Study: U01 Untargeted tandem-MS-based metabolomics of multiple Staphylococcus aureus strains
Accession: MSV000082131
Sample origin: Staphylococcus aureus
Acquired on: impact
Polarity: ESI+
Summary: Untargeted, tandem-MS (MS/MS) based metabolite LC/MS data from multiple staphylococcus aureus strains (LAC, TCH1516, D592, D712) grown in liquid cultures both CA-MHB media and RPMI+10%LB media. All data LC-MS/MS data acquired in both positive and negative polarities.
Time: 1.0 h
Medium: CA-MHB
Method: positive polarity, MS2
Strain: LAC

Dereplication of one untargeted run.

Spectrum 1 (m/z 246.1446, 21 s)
235.1156=3
231.1208=5
229.1150=10
201.1197=3
189.0858=3
184.1144=10
183.1467=3
183.1116=100 C9H15N2O2+ (CH5NO2 lost)
181.1011=5
175.1152=3
166.0604=3
157.0814=3
155.1100=4
147.1119=3
139.0450=4
138.0905=33 C8H12NO+
133.0612=5 C4H9N2O3+
130.0750=3
118.0850=23 C5H12NO2+
116.0682=10
111.0580=3
110.0685=6
102.0544=20 C4H8NO2+
86.0956=15 C5H12N+
85.0476=9
84.0799=7 C5H10N+
84.0438=53 C4H6NO+
83.0573=3
Annotation?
C10H20N3O4+; most likely C10H19N3O4 as [M+H]+. No structure assigned. Estimated probability 0.94.

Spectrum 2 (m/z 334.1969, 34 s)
261.1437=3
233.1335=3
216.1434=2
215.1371=8 C10H19N2O3+
197.1274=2
188.1472=15
187.1440=100 C9H19N2O2+
185.1261=3
169.1331=14 C9H17N2O+
167.0885=8
166.0863=14 C9H12NO2+
157.1331=14 C8H17N2O+
152.1049=2
149.0577=2
148.0601=5 C5H10NO4+
143.1191=11
142.1227=17 C8H16NO+
136.0742=2
131.0478=3
130.0504=5 C5H8NO3+
126.1265=3
124.1121=4
121.0833=25
120.0795=47 C8H10N+
103.0545=4
102.0544=4
101.0696=9 C4H9N2O+
86.0960=21 C5H12N+
What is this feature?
C14H28N3O6+; most likely C14H27N3O6 as [M+H]+. No structure assigned. Estimated probability 0.96.

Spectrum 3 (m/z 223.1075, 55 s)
184.0946=6 C9H14NO3+ (C2HN lost)
173.1276=12
167.1210=2
166.1207=3
159.0922=2
149.0587=2
138.1290=3
131.0796=2
131.0519=3
130.0486=17 C5H8NO3+ (C6H7N lost)
128.1074=2
121.0838=9
120.0795=100 C8H10N+
115.0852=5 C5H11N2O+
109.0781=3
103.0539=23 C8H7+
96.0773=2
91.0531=5 C7H7+
86.0951=6 C5H12N+
85.0460=3
84.0438=12 C4H6NO+
What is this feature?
C11H15N2O3+; most likely C11H14N2O3 as [M+H]+. No structure assigned. Class: Carboxylic acids and derivatives. Estimated probability 1.00.
Candidates for C11H14N2O3 [M+H]+, with the chance of each: Glycyl-phenylalanine, NCC(=O)NC(Cc1ccccc1)C(=O)O: 0.46; not listed: 0.54

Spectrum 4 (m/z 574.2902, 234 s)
550.3083=5
436.2289=33
408.2358=7
344.1263=11 C14H22N3O5S+
330.1998=9
329.2249=6
328.2235=29
326.2073=6
323.1486=11
266.1245=10
251.1479=13
247.0740=14
245.1133=49 C10H17N2O5+
244.1279=7 C10H18N3O4+
231.1671=9
230.1138=5
229.1540=28 C11H21N2O3+
226.1181=14 C10H16N3O3+
223.1547=20
219.0798=25
217.1337=20 C13H17N2O+
212.1455=6
211.1434=69 C11H19N2O2+
184.1527=12
183.1489=100 C10H19N2O+
178.1329=6 C10H16N3+
171.0747=13 C7H11N2O3+
110.0704=16 C5H8N3+
Best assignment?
C25H44N5O8S+; most likely C25H43N5O8S as [M+H]+. No structure assigned. Estimated probability 0.94.

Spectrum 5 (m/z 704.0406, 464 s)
686.7202=4
679.9676=5
677.9851=4
645.0104=21
644.0121=100 C18H18ClF3NO19+ (CH4N2O lost)
640.2853=4
602.0155=5
576.8105=4
573.1391=5
489.8935=15
486.8813=4
457.9195=5
445.0827=4
413.9472=4
381.1375=5
342.9156=6
226.1509=4
222.0410=4
155.0827=4
85.0822=5
Best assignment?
Level 4: C19H21ClF3N3O20 | [M+H]+.
